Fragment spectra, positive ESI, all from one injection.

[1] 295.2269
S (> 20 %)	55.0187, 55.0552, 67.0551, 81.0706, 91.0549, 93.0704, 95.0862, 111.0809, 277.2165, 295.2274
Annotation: Ion formula C18H31O3+; adduct and structure open. Energy setting: 27.5.
Assigned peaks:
- m/z 55.0187 C3H3O+
- m/z 55.0552 C4H7+
- m/z 67.0551 C5H7+
- m/z 81.0706 C6H9+
- m/z 91.0549 C7H7+
- m/z 93.0704 C7H9+
- m/z 95.0862 C7H11+
- m/z 111.0809 C7H11O+ (C11H20O2 lost)
- m/z 277.2165 C18H29O2+ (H2O lost)
- m/z 295.2274 C18H31O3+ precursor

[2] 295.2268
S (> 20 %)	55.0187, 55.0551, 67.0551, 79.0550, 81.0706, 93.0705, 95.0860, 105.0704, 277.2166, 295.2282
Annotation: Ion formula C18H31O3+; adduct and structure open. Energy setting: 27.5.
Assigned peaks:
- m/z 55.0187 C3H3O+
- m/z 55.0551 C4H7+
- m/z 67.0551 C5H7+
- m/z 79.0550 C6H7+
- m/z 81.0706 C6H9+
- m/z 93.0705 C7H9+
- m/z 95.0860 C7H11+
- m/z 105.0704 C8H9+ (C10H22O3 lost)
- m/z 277.2166 C18H29O2+ (H2O lost)
- m/z 295.2282 C18H31O3+ precursor

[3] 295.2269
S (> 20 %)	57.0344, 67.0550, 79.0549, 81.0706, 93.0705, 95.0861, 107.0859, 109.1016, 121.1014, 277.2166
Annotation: Ion formula C18H31O3+; adduct and structure open. Energy setting: 27.5.
Assigned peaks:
- m/z 57.0344 C3H5O+
- m/z 67.0550 C5H7+
- m/z 79.0549 C6H7+
- m/z 81.0706 C6H9+
- m/z 93.0705 C7H9+
- m/z 95.0861 C7H11+
- m/z 107.0859 C8H11+ (C10H20O3 lost)
- m/z 109.1016 C8H13+ (C10H18O3 lost)
- m/z 121.1014 C9H13+ (C9H18O3 lost)
- m/z 277.2166 C18H29O2+ (H2O lost)

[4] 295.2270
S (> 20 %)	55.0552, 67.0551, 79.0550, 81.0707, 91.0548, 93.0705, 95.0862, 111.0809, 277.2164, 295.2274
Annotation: Ion formula C18H31O3+; adduct and structure open. Energy setting: 27.5.
Assigned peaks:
- m/z 55.0552 C4H7+
- m/z 67.0551 C5H7+
- m/z 79.0550 C6H7+
- m/z 81.0707 C6H9+
- m/z 91.0548 C7H7+
- m/z 93.0705 C7H9+
- m/z 95.0862 C7H11+
- m/z 111.0809 C7H11O+ (C11H20O2 lost)
- m/z 277.2164 C18H29O2+ (H2O lost)
- m/z 295.2274 C18H31O3+ precursor

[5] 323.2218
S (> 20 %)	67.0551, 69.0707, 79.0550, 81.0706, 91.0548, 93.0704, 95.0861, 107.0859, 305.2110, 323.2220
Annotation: Ion formula C19H31O4+; adduct and structure open. Energy setting: 27.5.
Assigned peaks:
- m/z 67.0551 C5H7+
- m/z 69.0707 C5H9+
- m/z 79.0550 C6H7+
- m/z 81.0706 C6H9+
- m/z 91.0548 C7H7+
- m/z 93.0704 C7H9+
- m/z 95.0861 C7H11+
- m/z 107.0859 C8H11+
- m/z 305.2110 C19H29O3+ (H2O lost)
- m/z 323.2220 C19H31O4+ precursor

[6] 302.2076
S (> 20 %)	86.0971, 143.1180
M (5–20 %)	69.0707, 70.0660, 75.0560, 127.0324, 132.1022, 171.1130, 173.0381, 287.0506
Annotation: C14H28N3O4+; most likely C14H27N3O4 as [M+H]+. No structure assigned. Energy setting: 27.5.
Assigned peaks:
- m/z 69.0707 C5H9+
- m/z 70.0660 C4H8N+
- m/z 75.0560 C2H7N2O+
- m/z 86.0971 C5H12N+
- m/z 132.1022 C6H14NO2+ (C8H14N2O2 lost)
- m/z 143.1180 C7H15N2O+ (C7H13NO3 lost)
- m/z 171.1130 C8H15N2O2+ (C6H13NO2 lost)
Candidates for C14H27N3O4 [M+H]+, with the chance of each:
- Gly-Ile-Ile, CCC(C)C(NC(=O)C(NC(=O)CN)C(C)CC)C(=O)O, p=17%
- Gly-Leu-Ile, CCC(C)C(NC(=O)C(CC(C)C)NC(=O)CN)C(=O)O, p=5%
- Gly-Ile-Leu, CCC(C)C(NC(=O)CN)C(=O)NC(CC(C)C)C(=O)O, p=4%
- other, p=74%

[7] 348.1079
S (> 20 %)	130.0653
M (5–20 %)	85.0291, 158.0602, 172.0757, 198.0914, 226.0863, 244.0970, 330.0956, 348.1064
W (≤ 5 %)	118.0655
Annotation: C17H18NO7+; most likely C17H17NO7 as [M+H]+. No structure assigned. Energy setting: 27.5.
Assigned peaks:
- m/z 85.0291 C4H5O2+
- m/z 118.0655 C8H8N+
- m/z 130.0653 C9H8N+
- m/z 158.0602 C10H8NO+ (C7H10O6 lost)
- m/z 172.0757 C11H10NO+ (C6H8O6 lost)
- m/z 198.0914 C13H12NO+ (C4H6O6 lost)
- m/z 226.0863 C14H12NO2+ (C3H6O5 lost)
- m/z 244.0970 C14H14NO3+ (C3H4O4 lost)
- m/z 348.1064 C17H18NO7+ precursor

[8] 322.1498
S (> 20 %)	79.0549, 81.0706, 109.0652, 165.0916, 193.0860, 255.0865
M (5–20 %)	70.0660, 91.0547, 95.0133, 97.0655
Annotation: C13H24NO8+; most likely C13H20O8 as [M+NH4]+. No structure assigned. Energy setting: 27.5.
Assigned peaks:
- m/z 79.0549 C6H7+
- m/z 81.0706 C6H9+
- m/z 91.0547 C7H7+
- m/z 95.0133 C5H3O2+
- m/z 97.0655 C6H9O+
- m/z 109.0652 C7H9O+
- m/z 165.0916 C10H13O2+ (C3H11NO6 lost)
- m/z 193.0860 C11H13O3+ (C2H11NO5 lost)
- m/z 255.0865 C12H15O6+ (CH9NO2 lost)

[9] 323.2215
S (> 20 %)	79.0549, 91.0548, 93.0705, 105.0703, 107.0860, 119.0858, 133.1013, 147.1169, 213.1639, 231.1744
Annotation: Ion formula C19H31O4+; adduct and structure open. Energy setting: 27.5.
Assigned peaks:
- m/z 79.0549 C6H7+
- m/z 91.0548 C7H7+
- m/z 93.0705 C7H9+
- m/z 105.0703 C8H9+
- m/z 107.0860 C8H11+
- m/z 119.0858 C9H11+
- m/z 133.1013 C10H13+ (C9H18O4 lost)
- m/z 147.1169 C11H15+ (C8H16O4 lost)
- m/z 213.1639 C16H21+ (C3H10O4 lost)
- m/z 231.1744 C16H23O+ (C3H8O3 lost)

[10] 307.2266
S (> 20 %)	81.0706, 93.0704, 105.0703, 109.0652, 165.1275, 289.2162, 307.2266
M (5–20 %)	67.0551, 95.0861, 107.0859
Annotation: Ion formula C19H31O3+; adduct and structure open. Energy setting: 27.5.
Assigned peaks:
- m/z 67.0551 C5H7+
- m/z 81.0706 C6H9+
- m/z 93.0704 C7H9+
- m/z 95.0861 C7H11+
- m/z 105.0703 C8H9+
- m/z 107.0859 C8H11+
- m/z 109.0652 C7H9O+ (C12H22O2 lost)
- m/z 165.1275 C11H17O+ (C8H14O2 lost)
- m/z 289.2162 C19H29O2+ (H2O lost)
- m/z 307.2266 C19H31O3+ precursor

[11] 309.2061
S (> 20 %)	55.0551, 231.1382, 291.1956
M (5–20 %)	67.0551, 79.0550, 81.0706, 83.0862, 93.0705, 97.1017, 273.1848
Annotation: Ion formula C18H29O4+; adduct and structure open. Energy setting: 27.5.
Assigned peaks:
- m/z 55.0551 C4H7+
- m/z 67.0551 C5H7+
- m/z 79.0550 C6H7+
- m/z 81.0706 C6H9+
- m/z 83.0862 C6H11+
- m/z 93.0705 C7H9+
- m/z 97.1017 C7H13+
- m/z 231.1382 C15H19O2+ (C3H10O2 lost)
- m/z 273.1848 C18H25O2+ (2 H2O lost)
- m/z 291.1956 C18H27O3+ (H2O lost)

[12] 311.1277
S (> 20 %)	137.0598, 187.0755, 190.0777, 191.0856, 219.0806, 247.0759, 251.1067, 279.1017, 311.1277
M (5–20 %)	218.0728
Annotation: Ion formula C19H19O4+; adduct and structure open. Energy setting: 27.5.
Assigned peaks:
- m/z 137.0598 C8H9O2+ (C11H10O2 lost)
- m/z 187.0755 C12H11O2+ (C7H8O2 lost)
- m/z 190.0777 C15H10+•
- m/z 191.0856 C15H11+ (C4H8O4 lost)
- m/z 218.0728 C16H10O+•
- m/z 219.0806 C16H11O+ (C3H8O3 lost)
- m/z 247.0759 C17H11O2+ (C2H8O2 lost)
- m/z 251.1067 C17H15O2+ (C2H4O2 lost)
- m/z 279.1017 C18H15O3+ (CH4O lost)
- m/z 311.1277 C19H19O4+ precursor

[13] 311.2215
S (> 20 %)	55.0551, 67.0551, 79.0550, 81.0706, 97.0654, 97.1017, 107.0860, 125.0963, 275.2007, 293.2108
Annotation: Ion formula C18H31O4+; adduct and structure open. Likely class: Fatty Acyls. Energy setting: 27.5.
Assigned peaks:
- m/z 55.0551 C4H7+
- m/z 67.0551 C5H7+
- m/z 79.0550 C6H7+
- m/z 81.0706 C6H9+
- m/z 97.0654 C6H9O+
- m/z 97.1017 C7H13+
- m/z 107.0860 C8H11+
- m/z 125.0963 C8H13O+ (C10H18O3 lost)
- m/z 275.2007 C18H27O2+ (2 H2O lost)

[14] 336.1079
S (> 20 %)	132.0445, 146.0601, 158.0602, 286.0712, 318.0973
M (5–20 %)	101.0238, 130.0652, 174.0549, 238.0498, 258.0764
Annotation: C16H18NO7+; most likely C16H17NO7 as [M+H]+. No structure assigned. Energy setting: 27.5.
Assigned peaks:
- m/z 101.0238 C4H5O3+
- m/z 130.0652 C9H8N+
- m/z 132.0445 C8H6NO+
- m/z 146.0601 C9H8NO+ (C7H10O6 lost)
- m/z 158.0602 C10H8NO+ (C6H10O6 lost)
- m/z 174.0549 C10H8NO2+ (C6H10O5 lost)
- m/z 238.0498 C14H8NO3+ (C2H10O4 lost)
- m/z 258.0764 C14H12NO4+ (C2H6O3 lost)
- m/z 286.0712 C15H12NO5+ (CH6O2 lost)
- m/z 318.0973 C16H16NO6+ (H2O lost)
Candidates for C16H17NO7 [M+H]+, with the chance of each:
- COn1cc(CC2(O)C(=O)OC3C(O)COC32O)c2ccccc21, p=12%
- COC1(Cc2c[nH]c3cccc(O)c23)C(=O)OC2C(O)COC21O (in silico), p=7%
- COC12OCC(O)C1OC(=O)C2(O)Cc1c[nH]c2cccc(O)c12 (in silico), p=4%
- other, p=77%

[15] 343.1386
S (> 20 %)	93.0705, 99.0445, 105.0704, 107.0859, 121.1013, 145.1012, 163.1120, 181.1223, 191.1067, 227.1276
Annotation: C16H23O8+; most likely C16H22O8 as [M+H]+. No structure assigned. Energy setting: 27.5.
Assigned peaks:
- m/z 93.0705 C7H9+
- m/z 99.0445 C5H7O2+
- m/z 105.0704 C8H9+
- m/z 107.0859 C8H11+
- m/z 121.1013 C9H13+
- m/z 145.1012 C11H13+ (C5H10O8 lost)
- m/z 163.1120 C11H15O+ (C5H8O7 lost)
- m/z 181.1223 C11H17O2+ (C5H6O6 lost)
- m/z 191.1067 C12H15O2+ (C4H8O6 lost)
- m/z 227.1276 C12H19O4+ (C4H4O4 lost)

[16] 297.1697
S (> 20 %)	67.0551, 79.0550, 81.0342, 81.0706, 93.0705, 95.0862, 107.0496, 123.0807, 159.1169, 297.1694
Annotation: Ion formula C16H25O5+; adduct and structure open. Energy setting: 27.5.
Assigned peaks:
- m/z 67.0551 C5H7+
- m/z 79.0550 C6H7+
- m/z 81.0342 C5H5O+
- m/z 81.0706 C6H9+
- m/z 93.0705 C7H9+
- m/z 95.0862 C7H11+
- m/z 107.0496 C7H7O+ (C9H18O4 lost)
- m/z 123.0807 C8H11O+ (C8H14O4 lost)
- m/z 159.1169 C12H15+ (C4H10O5 lost)
- m/z 297.1694 C16H25O5+ precursor

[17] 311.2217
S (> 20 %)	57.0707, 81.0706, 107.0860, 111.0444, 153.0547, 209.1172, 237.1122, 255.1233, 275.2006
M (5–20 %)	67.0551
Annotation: Ion formula C18H31O4+; adduct and structure open. Energy setting: 27.5.
Assigned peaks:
- m/z 57.0707 C4H9+
- m/z 67.0551 C5H7+
- m/z 81.0706 C6H9+
- m/z 107.0860 C8H11+
- m/z 111.0444 C6H7O2+
- m/z 153.0547 C8H9O3+ (C10H22O lost)
- m/z 209.1172 C12H17O3+ (C6H14O lost)
- m/z 275.2006 C18H27O2+ (2 H2O lost)

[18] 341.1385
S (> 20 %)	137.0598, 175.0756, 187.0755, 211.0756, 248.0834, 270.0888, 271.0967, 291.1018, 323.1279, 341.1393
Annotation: Ion formula C20H21O5+; adduct and structure open. Energy setting: 27.5.
Assigned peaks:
- m/z 137.0598 C8H9O2+
- m/z 175.0756 C11H11O2+ (C9H10O3 lost)
- m/z 187.0755 C12H11O2+ (C8H10O3 lost)
- m/z 211.0756 C14H11O2+ (C6H10O3 lost)
- m/z 248.0834 C17H12O2+•
- m/z 270.0888 C16H14O4+•
- m/z 271.0967 C16H15O4+ (C4H6O lost)
- m/z 291.1018 C19H15O3+ (CH6O2 lost)
- m/z 323.1279 C20H19O4+ (H2O lost)
- m/z 341.1393 C20H21O5+ precursor

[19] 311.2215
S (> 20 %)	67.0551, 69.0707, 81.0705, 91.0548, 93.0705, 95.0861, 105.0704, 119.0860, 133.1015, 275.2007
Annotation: Ion formula C18H31O4+; adduct and structure open. Likely class: Fatty Acyls. Energy setting: 27.5.
Assigned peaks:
- m/z 67.0551 C5H7+
- m/z 69.0707 C5H9+
- m/z 81.0705 C6H9+
- m/z 91.0548 C7H7+
- m/z 93.0705 C7H9+
- m/z 95.0861 C7H11+
- m/z 105.0704 C8H9+
- m/z 119.0860 C9H11+ (C9H20O4 lost)
- m/z 133.1015 C10H13+ (C8H18O4 lost)
- m/z 275.2007 C18H27O2+ (2 H2O lost)

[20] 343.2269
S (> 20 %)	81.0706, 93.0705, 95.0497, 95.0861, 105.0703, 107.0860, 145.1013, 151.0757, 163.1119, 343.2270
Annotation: Ion formula C22H31O3+; adduct and structure open. Energy setting: 27.5.
Assigned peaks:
- m/z 81.0706 C6H9+
- m/z 93.0705 C7H9+
- m/z 95.0497 C6H7O+
- m/z 95.0861 C7H11+
- m/z 105.0703 C8H9+
- m/z 107.0860 C8H11+
- m/z 145.1013 C11H13+ (C11H18O3 lost)
- m/z 151.0757 C9H11O2+ (C13H20O lost)
- m/z 163.1119 C11H15O+ (C11H16O2 lost)
- m/z 343.2270 C22H31O3+ precursor

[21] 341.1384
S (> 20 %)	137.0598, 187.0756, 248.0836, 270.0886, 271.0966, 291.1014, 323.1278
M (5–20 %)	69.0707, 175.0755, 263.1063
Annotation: Ion formula C20H21O5+; adduct and structure open. Energy setting: 27.5.
Assigned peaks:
- m/z 69.0707 C5H9+
- m/z 137.0598 C8H9O2+
- m/z 175.0755 C11H11O2+ (C9H10O3 lost)
- m/z 187.0756 C12H11O2+ (C8H10O3 lost)
- m/z 248.0836 C17H12O2+•
- m/z 263.1063 C18H15O2+ (C2H6O3 lost)
- m/z 270.0886 C16H14O4+•
- m/z 271.0966 C16H15O4+ (C4H6O lost)
- m/z 291.1014 C19H15O3+ (CH6O2 lost)
- m/z 323.1278 C20H19O4+ (H2O lost)

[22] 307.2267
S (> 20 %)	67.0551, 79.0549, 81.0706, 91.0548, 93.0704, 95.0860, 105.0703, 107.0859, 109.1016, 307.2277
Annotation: Ion formula C19H31O3+; adduct and structure open. Energy setting: 27.5.
Assigned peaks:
- m/z 67.0551 C5H7+
- m/z 79.0549 C6H7+
- m/z 81.0706 C6H9+
- m/z 91.0548 C7H7+
- m/z 93.0704 C7H9+
- m/z 95.0860 C7H11+
- m/z 105.0703 C8H9+
- m/z 107.0859 C8H11+
- m/z 109.1016 C8H13+ (C11H18O3 lost)
- m/z 307.2277 C19H31O3+ precursor

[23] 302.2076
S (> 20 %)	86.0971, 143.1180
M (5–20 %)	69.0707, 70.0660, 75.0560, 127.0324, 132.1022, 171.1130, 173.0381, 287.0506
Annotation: C14H28N3O4+; most likely C14H27N3O4 as [M+H]+. No structure assigned. Energy setting: 27.5.
Assigned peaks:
- m/z 69.0707 C5H9+
- m/z 70.0660 C4H8N+
- m/z 75.0560 C2H7N2O+
- m/z 86.0971 C5H12N+
- m/z 132.1022 C6H14NO2+ (C8H14N2O2 lost)
- m/z 143.1180 C7H15N2O+ (C7H13NO3 lost)
- m/z 171.1130 C8H15N2O2+ (C6H13NO2 lost)
Candidates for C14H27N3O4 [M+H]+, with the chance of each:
- Gly-Ile-Ile, CCC(C)C(NC(=O)C(NC(=O)CN)C(C)CC)C(=O)O, p=17%
- Gly-Leu-Ile, CCC(C)C(NC(=O)C(CC(C)C)NC(=O)CN)C(=O)O, p=5%
- Gly-Ile-Leu, CCC(C)C(NC(=O)CN)C(=O)NC(CC(C)C)C(=O)O, p=4%
- other, p=74%

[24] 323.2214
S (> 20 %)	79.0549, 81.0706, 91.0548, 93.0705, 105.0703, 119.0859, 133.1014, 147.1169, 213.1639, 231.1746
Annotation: Ion formula C19H31O4+; adduct and structure open. Energy setting: 27.5.
Assigned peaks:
- m/z 79.0549 C6H7+
- m/z 81.0706 C6H9+
- m/z 91.0548 C7H7+
- m/z 93.0705 C7H9+
- m/z 105.0703 C8H9+
- m/z 119.0859 C9H11+
- m/z 133.1014 C10H13+ (C9H18O4 lost)
- m/z 147.1169 C11H15+ (C8H16O4 lost)
- m/z 213.1639 C16H21+ (C3H10O4 lost)
- m/z 231.1746 C16H23O+ (C3H8O3 lost)

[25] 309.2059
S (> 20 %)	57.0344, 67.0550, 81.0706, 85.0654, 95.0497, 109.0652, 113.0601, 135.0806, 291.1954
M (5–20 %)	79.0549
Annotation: Ion formula C18H29O4+; adduct and structure open. Energy setting: 27.5.
Assigned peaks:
- m/z 57.0344 C3H5O+
- m/z 67.0550 C5H7+
- m/z 79.0549 C6H7+
- m/z 81.0706 C6H9+
- m/z 85.0654 C5H9O+
- m/z 95.0497 C6H7O+
- m/z 109.0652 C7H9O+
- m/z 113.0601 C6H9O2+ (C12H20O2 lost)
- m/z 135.0806 C9H11O+ (C9H18O3 lost)
- m/z 291.1954 C18H27O3+ (H2O lost)
Candidates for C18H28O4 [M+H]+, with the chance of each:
- 9-L1-PhytoP (LMFA02030005), CCC1=C(C=CC(O)CCCCCCCC(=O)O)CCC1=O, p=11%
- other, p=89%

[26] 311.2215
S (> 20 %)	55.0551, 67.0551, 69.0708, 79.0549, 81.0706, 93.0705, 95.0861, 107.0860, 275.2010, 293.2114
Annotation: Ion formula C18H31O4+; adduct and structure open. Energy setting: 27.5.
Assigned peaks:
- m/z 55.0551 C4H7+
- m/z 67.0551 C5H7+
- m/z 69.0708 C5H9+
- m/z 79.0549 C6H7+
- m/z 81.0706 C6H9+
- m/z 93.0705 C7H9+
- m/z 95.0861 C7H11+
- m/z 107.0860 C8H11+
- m/z 275.2010 C18H27O2+ (2 H2O lost)
- m/z 293.2114 C18H29O3+ (H2O lost)

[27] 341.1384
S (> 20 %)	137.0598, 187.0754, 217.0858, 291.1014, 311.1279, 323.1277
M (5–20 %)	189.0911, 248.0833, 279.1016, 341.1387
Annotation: Ion formula C20H21O5+; adduct and structure open. Energy setting: 27.5.
Assigned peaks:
- m/z 137.0598 C8H9O2+
- m/z 187.0754 C12H11O2+ (C8H10O3 lost)
- m/z 189.0911 C12H13O2+ (C8H8O3 lost)
- m/z 217.0858 C13H13O3+ (C7H8O2 lost)
- m/z 248.0833 C17H12O2+•
- m/z 279.1016 C18H15O3+ (C2H6O2 lost)
- m/z 291.1014 C19H15O3+ (CH6O2 lost)
- m/z 311.1279 C19H19O4+ (CH2O lost)
- m/z 323.1277 C20H19O4+ (H2O lost)
- m/z 341.1387 C20H21O5+ precursor

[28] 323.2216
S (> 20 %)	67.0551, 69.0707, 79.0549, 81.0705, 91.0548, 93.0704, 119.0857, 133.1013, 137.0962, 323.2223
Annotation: Ion formula C19H31O4+; adduct and structure open. Energy setting: 27.5.
Assigned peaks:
- m/z 67.0551 C5H7+
- m/z 69.0707 C5H9+
- m/z 79.0549 C6H7+
- m/z 81.0705 C6H9+
- m/z 91.0548 C7H7+
- m/z 93.0704 C7H9+
- m/z 119.0857 C9H11+
- m/z 133.1013 C10H13+ (C9H18O4 lost)
- m/z 137.0962 C9H13O+ (C10H18O3 lost)
- m/z 323.2223 C19H31O4+ precursor

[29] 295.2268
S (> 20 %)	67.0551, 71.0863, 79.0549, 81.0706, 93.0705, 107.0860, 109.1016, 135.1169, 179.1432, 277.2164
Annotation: C18H31O3+; most likely C18H30O3 as [M+H]+. No structure assigned. Energy setting: 27.5.
Assigned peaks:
- m/z 67.0551 C5H7+
- m/z 71.0863 C5H11+
- m/z 79.0549 C6H7+
- m/z 81.0706 C6H9+
- m/z 93.0705 C7H9+
- m/z 107.0860 C8H11+ (C10H20O3 lost)
- m/z 109.1016 C8H13+ (C10H18O3 lost)
- m/z 135.1169 C10H15+ (C8H16O3 lost)
- m/z 179.1432 C12H19O+ (C6H12O2 lost)
- m/z 277.2164 C18H29O2+ (H2O lost)

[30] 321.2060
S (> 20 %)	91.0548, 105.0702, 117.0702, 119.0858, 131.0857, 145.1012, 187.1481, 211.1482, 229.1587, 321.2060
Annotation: C19H29O4+; most likely C19H28O4 as [M+H]+. No structure assigned. Energy setting: 27.5.
Assigned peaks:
- m/z 91.0548 C7H7+
- m/z 105.0702 C8H9+
- m/z 117.0702 C9H9+
- m/z 119.0858 C9H11+
- m/z 131.0857 C10H11+ (C9H18O4 lost)
- m/z 145.1012 C11H13+ (C8H16O4 lost)
- m/z 187.1481 C14H19+ (C5H10O4 lost)
- m/z 211.1482 C16H19+ (C3H10O4 lost)
- m/z 229.1587 C16H21O+ (C3H8O3 lost)
- m/z 321.2060 C19H29O4+ precursor

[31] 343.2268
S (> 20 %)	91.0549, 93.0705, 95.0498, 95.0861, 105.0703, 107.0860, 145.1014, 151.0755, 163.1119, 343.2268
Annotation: Ion formula C22H31O3+; adduct and structure open. Energy setting: 27.5.
Assigned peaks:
- m/z 91.0549 C7H7+
- m/z 93.0705 C7H9+
- m/z 95.0498 C6H7O+
- m/z 95.0861 C7H11+
- m/z 105.0703 C8H9+
- m/z 107.0860 C8H11+
- m/z 145.1014 C11H13+ (C11H18O3 lost)
- m/z 151.0755 C9H11O2+ (C13H20O lost)
- m/z 163.1119 C11H15O+ (C11H16O2 lost)
- m/z 343.2268 C22H31O3+ precursor

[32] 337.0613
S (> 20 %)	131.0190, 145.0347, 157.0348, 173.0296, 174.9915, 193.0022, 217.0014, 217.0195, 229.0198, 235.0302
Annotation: No annotation. Energy setting: 27.5.

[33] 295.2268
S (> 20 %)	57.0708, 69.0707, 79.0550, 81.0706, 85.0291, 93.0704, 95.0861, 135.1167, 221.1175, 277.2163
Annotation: Ion formula C18H31O3+; adduct and structure open. Energy setting: 27.5.
Assigned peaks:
- m/z 57.0708 C4H9+
- m/z 69.0707 C5H9+
- m/z 79.0550 C6H7+
- m/z 81.0706 C6H9+
- m/z 85.0291 C4H5O2+
- m/z 93.0704 C7H9+
- m/z 95.0861 C7H11+
- m/z 135.1167 C10H15+ (C8H16O3 lost)
- m/z 277.2163 C18H29O2+ (H2O lost)

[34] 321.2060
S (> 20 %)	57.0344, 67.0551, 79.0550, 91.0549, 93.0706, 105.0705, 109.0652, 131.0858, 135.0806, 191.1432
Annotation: Ion formula C19H29O4+; adduct and structure open. Energy setting: 27.5.
Assigned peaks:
- m/z 57.0344 C3H5O+
- m/z 67.0551 C5H7+
- m/z 79.0550 C6H7+
- m/z 91.0549 C7H7+
- m/z 93.0706 C7H9+
- m/z 105.0705 C8H9+
- m/z 109.0652 C7H9O+
- m/z 131.0858 C10H11+ (C9H18O4 lost)
- m/z 135.0806 C9H11O+ (C10H18O3 lost)
- m/z 191.1432 C13H19O+ (C6H10O3 lost)

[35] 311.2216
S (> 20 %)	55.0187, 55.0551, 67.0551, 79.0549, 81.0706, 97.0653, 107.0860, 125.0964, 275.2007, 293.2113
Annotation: Ion formula C18H31O4+; adduct and structure open. Likely class: Fatty Acyls. Energy setting: 27.5.
Assigned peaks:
- m/z 55.0187 C3H3O+
- m/z 55.0551 C4H7+
- m/z 67.0551 C5H7+
- m/z 79.0549 C6H7+
- m/z 81.0706 C6H9+
- m/z 97.0653 C6H9O+
- m/z 107.0860 C8H11+
- m/z 125.0964 C8H13O+ (C10H18O3 lost)
- m/z 275.2007 C18H27O2+ (2 H2O lost)
- m/z 293.2113 C18H29O3+ (H2O lost)

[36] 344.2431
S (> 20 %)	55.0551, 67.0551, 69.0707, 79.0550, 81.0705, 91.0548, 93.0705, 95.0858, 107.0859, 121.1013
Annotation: Ion formula C18H34NO5+; adduct and structure open. Energy setting: 27.5.
Assigned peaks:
- m/z 55.0551 C4H7+
- m/z 67.0551 C5H7+
- m/z 69.0707 C5H9+
- m/z 79.0550 C6H7+
- m/z 81.0705 C6H9+
- m/z 91.0548 C7H7+
- m/z 93.0705 C7H9+
- m/z 95.0858 C7H11+
- m/z 107.0859 C8H11+
- m/z 121.1013 C9H13+

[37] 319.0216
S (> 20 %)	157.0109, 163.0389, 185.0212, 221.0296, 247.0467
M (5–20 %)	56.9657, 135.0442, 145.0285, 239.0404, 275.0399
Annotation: Unassigned. Energy setting: 27.5.

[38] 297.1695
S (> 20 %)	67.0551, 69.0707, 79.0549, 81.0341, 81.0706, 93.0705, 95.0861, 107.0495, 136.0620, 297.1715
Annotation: Ion formula C16H25O5+; adduct and structure open. Energy setting: 27.5.
Assigned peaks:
- m/z 67.0551 C5H7+
- m/z 69.0707 C5H9+
- m/z 79.0549 C6H7+
- m/z 81.0341 C5H5O+
- m/z 81.0706 C6H9+
- m/z 93.0705 C7H9+
- m/z 95.0861 C7H11+
- m/z 107.0495 C7H7O+ (C9H18O4 lost)
- m/z 297.1715 C16H25O5+ precursor

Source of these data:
Study organism: Raphanus sativus
MS platform: Q Exactive
Project: Reference metabolome of Raphanus sativus, several tissues, redundant spectra removed
